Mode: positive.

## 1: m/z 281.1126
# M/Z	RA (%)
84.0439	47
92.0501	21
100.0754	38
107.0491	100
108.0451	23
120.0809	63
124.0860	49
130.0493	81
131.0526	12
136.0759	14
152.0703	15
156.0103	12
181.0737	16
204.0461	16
Ion C13H17N2O5+, likely [M+H]+ of C13H16N2O5; structure open. Retention 0.7 min.
Chance of each structure for C13H16N2O5 [M+H]+: NC(=O)CCC(NC(=O)Cc1ccc(O)cc1)C(=O)O (in silico) 6%; 3-hydroxyphenylacetoylglutamine, NC(=O)CCC(NC(=O)Cc1cccc(O)c1)C(=O)O 5%; not listed 89%
Peaks: 181.0737: C9H11NO3+•; 152.0703: C8H10NO2+; 136.0759: C8H10NO+; 130.0493: C5H8NO3+; 120.0809: C8H10N+; 108.0451: C6H6NO+; 107.0491: C7H7O+; 100.0754: C5H10NO+; 92.0501: C6H6N+; 84.0439: C4H6NO+

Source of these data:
Source: Homo sapiens
Acquired on: maXis
This injection: material: urine; treatment: storage in freezer for 3 months
Dataset: Urine Storage Study 5.16.22
Keywords: Human, Urine, Metabolomics, Storage Study
Repository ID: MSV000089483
